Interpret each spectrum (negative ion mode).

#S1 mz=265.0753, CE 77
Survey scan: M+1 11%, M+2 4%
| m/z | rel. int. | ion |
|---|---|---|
| 59.0141 | 999 | C2H3O2- |
| 96.9608 | 466 | HO4S- |
| 121.0945 | 251 |  |
Which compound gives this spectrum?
The ion is C10H17O6S-. Confidence 0.95. Eluted at 12.7 min.

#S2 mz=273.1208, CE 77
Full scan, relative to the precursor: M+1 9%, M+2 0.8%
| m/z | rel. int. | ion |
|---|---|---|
| 131.0830 | 999 | C5H11N2O2- |
| 98.0249 | 743 | C4H4NO2- |
| 173.1050 | 647 | C6H13N4O2- |
| 116.9288 | 494 |  |
| 255.1099 | 246 | C10H15N4O4- (H2O lost) |
| 112.0880 | 190 | C5H10N3- |
| 211.1206 | 162 | C9H15N4O2- (CH2O3 lost) |
| 99.9261 | 160 |  |
| 169.0987 | 148 | C8H13N2O2- |
| 156.0784 | 127 | C6H10N3O2- |
| 151.0883 | 85 | C8H11N2O- |
| 194.0939 | 55 | C9H12N3O2- (CH5NO3 lost) |
| 114.0562 | 45 | C5H8NO2- |
Best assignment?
Likely formula C10H18N4O5 ([M-H]-, ion C10H17N4O5-). Class: Carboxylic acids and derivatives. Confidence 0.99. Eluted at 12.4 min.
Candidates for C10H18N4O5 [M-H]-, with the chance of each: 5-carbamimidamido-2-(3-carboxypropanoylamino)pentanoic acid, NC(N)=NCCCC(NC(=O)CCC(=O)O)C(=O)O, p=0.37 | none of these, p=0.63

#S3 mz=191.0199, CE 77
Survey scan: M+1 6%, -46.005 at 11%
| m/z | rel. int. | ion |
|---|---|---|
| 111.0090 | 999 | C5H3O3- (CH4O4 lost) |
| 87.0090 | 728 | C3H3O3- |
| 85.0295 | 403 | C4H5O2- |
| 170.9076 | 163 |  |
| 90.8913 | 137 |  |
Annotation?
The ion is C6H7O7-. Confidence 1.00. Eluted at 11.5 min.

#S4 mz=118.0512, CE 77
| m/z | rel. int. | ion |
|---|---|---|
| 74.0249 | 999 | C2H4NO2- (C2H4O lost) |
| 118.0513 | 204 | C4H8NO3- precursor |
Identity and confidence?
Likely formula C4H9NO3 ([M-H]-, ion C4H8NO3-). Confidence 0.98. Eluted at 9.2 min.
Candidates for C4H9NO3 [M-H]-, with the chance of each: threonine, CC(O)C(N)C(=O)O, p=0.36 | O-methylserine, COCC(N)C(=O)O, p=0.05 | none of these, p=0.59

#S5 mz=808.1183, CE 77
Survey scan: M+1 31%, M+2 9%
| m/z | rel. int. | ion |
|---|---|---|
| 158.9256 | 999 |  |
| 408.0123 | 854 |  |
| 134.0472 | 540 | C5H4N5- deprotonated adenine |
| 461.0571 | 464 |  |
| 728.1568 | 400 |  |
| 272.9573 | 375 |  |
| 381.0899 | 292 |  |
| 426.0237 | 276 |  |
| 339.0776 | 215 |  |
| 328.0448 | 199 |  |
| 479.0700 | 178 |  |
| 96.9703 | 125 |  |
| 174.9799 | 100 |  |
| 349.2366 | 76 |  |
| 590.1309 | 66 |  |
Identity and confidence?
[M-H]- of Acetyl-CoA (C23H38N7O17P3S); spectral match. CC(=O)SCCNC(=O)CCNC(=O)C(O)C(C)(C)COP(=O)(O)OP(=O)(O)OCC1OC(n2cnc3c(N)ncnc32)C(O)C1OP(=O)(O)O. (Lipids and lipid-like molecules / Fatty Acyls). Eluted at 11.5 min.

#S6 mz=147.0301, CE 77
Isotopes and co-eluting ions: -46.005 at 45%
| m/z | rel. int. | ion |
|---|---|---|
| 129.0198 | 999 | C5H5O4- (H2O lost) |
| 61.9887 | 780 |  |
| 57.0348 | 540 | C3H5O- (C2H2O4 lost) |
| 85.0300 | 502 | C4H5O2- (CH2O3 lost) |
| 49.0517 | 333 |  |
| 147.0307 | 287 | C5H7O5- precursor |
Annotation?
The ion is C5H7O5-. Confidence 1.00. Eluted at 14.0 min.

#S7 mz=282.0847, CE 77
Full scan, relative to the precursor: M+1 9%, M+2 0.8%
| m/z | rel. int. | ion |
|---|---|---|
| 150.0425 | 999 | C5H4N5O- (*n1cnc2c(O)nc(=N)[nH]c21) |
| 133.0157 | 151 |  |
| 66.0099 | 101 |  |
| 282.0852 | 84 | C10H12N5O5- precursor |
| 108.0208 | 42 | C4H2N3O- |
Identity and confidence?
Guanosine, C10H13N5O5, [M-H]-, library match (level 2). SMILES N=c1nc(O)c2ncn(C3OC(CO)C(O)C3O)c2[nH]1. Compound class: Nucleosides, nucleotides, and analogues / Purine nucleosides. Eluted at 6.2 min.

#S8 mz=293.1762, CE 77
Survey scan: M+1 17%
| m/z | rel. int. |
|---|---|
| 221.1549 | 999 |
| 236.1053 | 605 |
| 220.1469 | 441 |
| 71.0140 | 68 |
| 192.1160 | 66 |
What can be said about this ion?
Unknown. Eluted at 5.7 min.

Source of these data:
Source: Escherichia coli
Acquired on: Thermo Orbitrap Exploris 240
This injection: dose: 4x MIC; strain: clinical isolate; material: bacterial cell pellet; time: 2 h
Project: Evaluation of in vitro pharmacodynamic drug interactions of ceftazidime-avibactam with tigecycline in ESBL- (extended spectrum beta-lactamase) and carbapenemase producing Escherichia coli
